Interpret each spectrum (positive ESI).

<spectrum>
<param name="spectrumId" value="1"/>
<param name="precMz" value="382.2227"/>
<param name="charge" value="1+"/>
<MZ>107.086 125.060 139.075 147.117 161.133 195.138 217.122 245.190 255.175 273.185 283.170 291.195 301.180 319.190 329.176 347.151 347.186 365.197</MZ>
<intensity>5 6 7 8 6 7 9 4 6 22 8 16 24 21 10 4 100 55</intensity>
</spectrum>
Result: Ion C20H32NO6+, likely [M+NH4]+ of C20H28O6; structure open. Retention 484 s.

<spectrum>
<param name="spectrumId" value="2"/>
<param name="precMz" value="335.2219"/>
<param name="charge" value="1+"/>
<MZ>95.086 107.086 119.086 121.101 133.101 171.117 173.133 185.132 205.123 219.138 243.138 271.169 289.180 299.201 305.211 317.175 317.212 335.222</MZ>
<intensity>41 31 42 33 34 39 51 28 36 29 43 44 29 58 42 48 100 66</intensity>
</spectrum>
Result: Composition C20H31O4+; not identified further. Retention 485 s.

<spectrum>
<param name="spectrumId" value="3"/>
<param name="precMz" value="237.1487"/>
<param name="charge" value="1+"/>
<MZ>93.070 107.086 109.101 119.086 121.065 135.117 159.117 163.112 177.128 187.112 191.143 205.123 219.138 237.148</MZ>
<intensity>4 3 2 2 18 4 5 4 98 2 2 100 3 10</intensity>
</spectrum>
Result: Composition C14H21O3+; not identified further. Retention 489 s.

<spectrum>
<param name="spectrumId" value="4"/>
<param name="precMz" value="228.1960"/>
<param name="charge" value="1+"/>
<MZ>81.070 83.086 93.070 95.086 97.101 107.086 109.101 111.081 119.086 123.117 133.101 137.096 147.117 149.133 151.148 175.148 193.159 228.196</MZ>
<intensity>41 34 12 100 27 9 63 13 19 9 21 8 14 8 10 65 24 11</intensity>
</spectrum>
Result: Composition C13H26NO2+; not identified further. Likely class: Fatty Acyls. Retention 490 s.

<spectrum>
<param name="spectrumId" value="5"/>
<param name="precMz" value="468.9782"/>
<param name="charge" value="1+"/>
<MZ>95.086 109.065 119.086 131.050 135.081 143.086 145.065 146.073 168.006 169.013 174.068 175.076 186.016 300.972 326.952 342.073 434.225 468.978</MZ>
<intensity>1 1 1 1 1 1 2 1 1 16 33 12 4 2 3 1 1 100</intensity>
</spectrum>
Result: No annotation. Retention 491 s.

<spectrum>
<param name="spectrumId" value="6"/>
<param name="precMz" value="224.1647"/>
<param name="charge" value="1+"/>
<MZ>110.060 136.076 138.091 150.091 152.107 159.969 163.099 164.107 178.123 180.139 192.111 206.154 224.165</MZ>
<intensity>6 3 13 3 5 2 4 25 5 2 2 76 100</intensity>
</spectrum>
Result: Ion C13H22NO2+, likely [M+H]+ of C13H21NO2; structure open. Retention 494 s.

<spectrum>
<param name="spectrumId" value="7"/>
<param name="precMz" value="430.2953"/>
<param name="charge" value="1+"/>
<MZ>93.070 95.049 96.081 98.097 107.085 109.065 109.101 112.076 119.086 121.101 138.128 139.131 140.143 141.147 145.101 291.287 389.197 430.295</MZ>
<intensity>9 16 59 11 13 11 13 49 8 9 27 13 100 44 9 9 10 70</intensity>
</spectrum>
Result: Composition C26H40NO4+; not identified further. Retention 497 s.

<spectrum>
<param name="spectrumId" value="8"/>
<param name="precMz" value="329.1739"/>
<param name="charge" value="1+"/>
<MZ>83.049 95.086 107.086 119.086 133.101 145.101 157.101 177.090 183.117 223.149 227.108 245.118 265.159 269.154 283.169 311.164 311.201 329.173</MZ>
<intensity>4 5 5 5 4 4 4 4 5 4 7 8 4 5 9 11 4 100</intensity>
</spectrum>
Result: Composition C20H25O4+; not identified further. Retention 499 s.

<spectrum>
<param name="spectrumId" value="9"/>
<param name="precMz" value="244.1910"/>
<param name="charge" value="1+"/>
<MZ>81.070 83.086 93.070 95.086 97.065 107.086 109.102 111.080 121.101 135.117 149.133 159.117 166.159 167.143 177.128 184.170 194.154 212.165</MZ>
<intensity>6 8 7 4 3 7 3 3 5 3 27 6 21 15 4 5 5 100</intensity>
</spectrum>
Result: Ion C13H26NO3+, likely [M+H]+ of C13H25NO3; structure open. Likely class: Fatty Acyls. Retention 500 s.

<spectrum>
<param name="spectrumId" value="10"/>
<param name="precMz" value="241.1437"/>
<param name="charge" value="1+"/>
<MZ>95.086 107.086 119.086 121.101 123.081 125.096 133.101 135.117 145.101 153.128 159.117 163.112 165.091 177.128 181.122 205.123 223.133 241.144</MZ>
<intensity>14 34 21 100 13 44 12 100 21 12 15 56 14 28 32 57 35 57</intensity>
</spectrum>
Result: Ion C13H21O4+, likely [M+H]+ of C13H20O4; structure open. Retention 501 s.

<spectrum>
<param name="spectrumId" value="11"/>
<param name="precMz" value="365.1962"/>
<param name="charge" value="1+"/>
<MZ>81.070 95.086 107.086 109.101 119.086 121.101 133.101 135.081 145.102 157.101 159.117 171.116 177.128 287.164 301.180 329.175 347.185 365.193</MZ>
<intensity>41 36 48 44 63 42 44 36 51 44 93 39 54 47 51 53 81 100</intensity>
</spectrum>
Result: Ion C20H29O6+, likely [M+H]+ of C20H28O6; structure open. Retention 503 s.

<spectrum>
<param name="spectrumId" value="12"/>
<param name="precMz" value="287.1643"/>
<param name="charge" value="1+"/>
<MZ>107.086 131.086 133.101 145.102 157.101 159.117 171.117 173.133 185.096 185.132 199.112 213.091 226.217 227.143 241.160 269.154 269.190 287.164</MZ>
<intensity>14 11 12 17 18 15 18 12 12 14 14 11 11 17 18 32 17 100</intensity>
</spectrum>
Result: Composition C18H23O3+; not identified further. Possibly an in-source product of scan 11. Retention 505 s.

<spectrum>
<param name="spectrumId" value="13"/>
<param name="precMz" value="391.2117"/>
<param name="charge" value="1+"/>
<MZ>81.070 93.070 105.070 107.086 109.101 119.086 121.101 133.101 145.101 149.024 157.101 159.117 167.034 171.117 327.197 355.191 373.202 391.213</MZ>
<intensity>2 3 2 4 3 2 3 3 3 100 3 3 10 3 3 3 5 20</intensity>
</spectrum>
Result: Composition C22H31O6+; not identified further. Retention 508 s.

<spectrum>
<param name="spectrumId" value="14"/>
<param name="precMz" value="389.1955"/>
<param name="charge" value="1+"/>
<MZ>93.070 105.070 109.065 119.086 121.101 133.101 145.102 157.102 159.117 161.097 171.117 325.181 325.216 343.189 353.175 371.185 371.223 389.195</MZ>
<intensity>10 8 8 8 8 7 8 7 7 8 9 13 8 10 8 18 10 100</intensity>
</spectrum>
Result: Composition C22H29O6+; not identified further. Retention 508 s.
Candidates for C22H28O6 [M+H]+, with the chance of each: Quassin, COC1=CC(C)C2CC3OC(=O)CC4C(C)=C(OC)C(=O)C(C2(C)C1=O)C34C 16%; COC1=CC(C)C2CC3OC(=O)C=C4C(C)C5OCOC5C(C43C)C2(C)C1=O 10%; none of these 74%

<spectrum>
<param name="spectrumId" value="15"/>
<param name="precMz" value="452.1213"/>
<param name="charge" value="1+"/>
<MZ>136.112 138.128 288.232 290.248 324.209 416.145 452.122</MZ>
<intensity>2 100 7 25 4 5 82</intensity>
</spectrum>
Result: Not annotated. Retention 511 s.

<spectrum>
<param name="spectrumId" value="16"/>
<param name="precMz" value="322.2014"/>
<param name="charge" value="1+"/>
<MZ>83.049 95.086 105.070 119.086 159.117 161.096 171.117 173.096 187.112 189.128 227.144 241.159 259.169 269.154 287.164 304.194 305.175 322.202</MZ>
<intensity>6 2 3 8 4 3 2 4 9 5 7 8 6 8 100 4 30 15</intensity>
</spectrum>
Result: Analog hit: Psilostachyin B | C=C1C(=O)OC2C1CCC(C)=C1CCC(=O)OC12C | [M+NH4]+ | delta +42.0470 | +C3H6. Ion C18H28NO4+, neutral C18H24O4. The scaffold is a hypothesis. Retention 511 s.

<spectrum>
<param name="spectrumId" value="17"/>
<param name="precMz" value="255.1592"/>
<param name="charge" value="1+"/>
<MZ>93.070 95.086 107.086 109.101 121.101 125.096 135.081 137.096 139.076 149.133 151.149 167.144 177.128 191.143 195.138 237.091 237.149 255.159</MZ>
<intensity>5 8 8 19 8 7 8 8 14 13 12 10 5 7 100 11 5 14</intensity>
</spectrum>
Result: Composition C14H23O4+; not identified further. Retention 513 s.

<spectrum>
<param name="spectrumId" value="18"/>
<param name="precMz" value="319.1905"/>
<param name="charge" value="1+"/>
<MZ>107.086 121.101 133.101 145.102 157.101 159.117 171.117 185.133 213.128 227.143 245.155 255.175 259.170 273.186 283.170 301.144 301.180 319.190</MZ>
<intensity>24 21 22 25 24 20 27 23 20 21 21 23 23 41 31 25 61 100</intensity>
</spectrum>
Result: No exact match. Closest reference: parthenolide, C=C1C(=O)OC2C1CCC(C)=CCCC1(C)OC21 ([M+H]+ 249.1485), shifted by +70.0419 (+C4H6O). Likely C19H26O4, observed as [M+H]+. The formula is firmer than the structure. Retention 513 s.

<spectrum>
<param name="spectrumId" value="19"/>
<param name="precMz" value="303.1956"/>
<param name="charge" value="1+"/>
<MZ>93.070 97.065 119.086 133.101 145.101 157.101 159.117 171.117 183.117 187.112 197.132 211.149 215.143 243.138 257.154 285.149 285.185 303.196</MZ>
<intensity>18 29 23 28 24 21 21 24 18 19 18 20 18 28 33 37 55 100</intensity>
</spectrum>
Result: Ion C19H27O3+, likely [M+H]+ of C19H26O3; structure open. Likely class: Steroids and steroid derivatives. Retention 515 s.

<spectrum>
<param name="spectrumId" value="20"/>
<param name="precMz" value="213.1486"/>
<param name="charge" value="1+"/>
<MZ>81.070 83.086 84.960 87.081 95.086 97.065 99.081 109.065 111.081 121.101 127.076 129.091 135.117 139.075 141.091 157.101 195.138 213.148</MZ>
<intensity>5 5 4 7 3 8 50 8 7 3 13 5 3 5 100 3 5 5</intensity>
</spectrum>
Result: Composition C12H21O3+; not identified further. Retention 516 s.

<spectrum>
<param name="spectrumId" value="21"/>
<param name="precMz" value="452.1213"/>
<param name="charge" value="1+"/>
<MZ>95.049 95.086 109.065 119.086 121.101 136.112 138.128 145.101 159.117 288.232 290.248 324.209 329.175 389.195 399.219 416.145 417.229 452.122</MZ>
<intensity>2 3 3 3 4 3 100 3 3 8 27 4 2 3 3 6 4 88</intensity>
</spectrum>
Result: No annotation. Retention 517 s.

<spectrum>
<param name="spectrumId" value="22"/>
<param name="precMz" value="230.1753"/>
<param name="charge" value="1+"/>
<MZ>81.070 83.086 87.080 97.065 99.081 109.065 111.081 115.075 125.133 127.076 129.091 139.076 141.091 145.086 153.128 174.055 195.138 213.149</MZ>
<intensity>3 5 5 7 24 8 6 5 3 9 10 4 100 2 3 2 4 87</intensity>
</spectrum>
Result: Ion C12H24NO3+, likely [M+NH4]+ of C12H20O3; structure open. Retention 517 s.

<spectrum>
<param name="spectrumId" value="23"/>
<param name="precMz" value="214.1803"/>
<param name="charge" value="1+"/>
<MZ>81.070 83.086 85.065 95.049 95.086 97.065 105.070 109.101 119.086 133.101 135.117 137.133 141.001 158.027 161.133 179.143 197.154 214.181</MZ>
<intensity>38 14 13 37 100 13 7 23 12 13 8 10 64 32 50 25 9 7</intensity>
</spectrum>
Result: Composition C12H24NO2+; not identified further. Retention 517 s.

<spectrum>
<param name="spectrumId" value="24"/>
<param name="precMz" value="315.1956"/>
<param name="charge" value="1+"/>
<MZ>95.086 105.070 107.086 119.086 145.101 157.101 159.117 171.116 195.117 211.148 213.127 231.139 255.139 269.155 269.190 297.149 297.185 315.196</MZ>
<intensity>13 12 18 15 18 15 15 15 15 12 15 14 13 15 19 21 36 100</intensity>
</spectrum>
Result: Composition C20H27O3+; not identified further. Retention 521 s.

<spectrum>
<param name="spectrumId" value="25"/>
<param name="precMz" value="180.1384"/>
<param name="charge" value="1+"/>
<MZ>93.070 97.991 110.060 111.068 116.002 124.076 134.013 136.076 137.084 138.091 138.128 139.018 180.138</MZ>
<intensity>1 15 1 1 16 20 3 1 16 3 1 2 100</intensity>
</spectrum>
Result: Composition C11H18NO+; not identified further. Retention 522 s.

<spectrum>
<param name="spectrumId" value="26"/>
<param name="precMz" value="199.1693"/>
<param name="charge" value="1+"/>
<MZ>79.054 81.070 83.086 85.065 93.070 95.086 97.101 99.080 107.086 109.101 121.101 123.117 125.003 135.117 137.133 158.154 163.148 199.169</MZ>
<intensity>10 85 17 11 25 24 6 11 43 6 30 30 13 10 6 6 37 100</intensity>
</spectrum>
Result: Composition C12H23O2+; not identified further. Retention 523 s.

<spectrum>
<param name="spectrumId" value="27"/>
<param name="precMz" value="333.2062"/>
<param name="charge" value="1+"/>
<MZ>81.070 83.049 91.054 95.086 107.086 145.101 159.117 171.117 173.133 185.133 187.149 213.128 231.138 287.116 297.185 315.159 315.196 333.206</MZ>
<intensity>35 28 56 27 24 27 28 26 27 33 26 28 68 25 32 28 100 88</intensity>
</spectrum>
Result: Composition C20H29O4+; not identified further. Retention 524 s.

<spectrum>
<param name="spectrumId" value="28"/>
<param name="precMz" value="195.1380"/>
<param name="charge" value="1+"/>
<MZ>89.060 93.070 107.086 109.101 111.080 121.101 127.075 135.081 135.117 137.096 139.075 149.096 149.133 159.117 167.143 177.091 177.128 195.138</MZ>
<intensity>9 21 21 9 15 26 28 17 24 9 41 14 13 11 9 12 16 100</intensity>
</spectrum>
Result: Composition C12H19O2+; not identified further. Retention 524 s.

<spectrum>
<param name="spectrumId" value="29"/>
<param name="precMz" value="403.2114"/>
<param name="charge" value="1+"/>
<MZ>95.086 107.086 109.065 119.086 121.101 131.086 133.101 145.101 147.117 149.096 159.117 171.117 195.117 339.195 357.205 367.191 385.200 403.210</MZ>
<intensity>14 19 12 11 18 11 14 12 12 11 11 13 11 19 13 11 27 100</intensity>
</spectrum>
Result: Composition C23H31O6+; not identified further. Retention 531 s.

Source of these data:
Source given for the study: environmental samples
Instrument: Q Exactive
Method: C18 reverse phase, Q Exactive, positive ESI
Extract: solid phase extraction (PPL), methanol
Material: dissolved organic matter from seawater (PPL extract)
Title: Lab ETNP 2017 and 2018
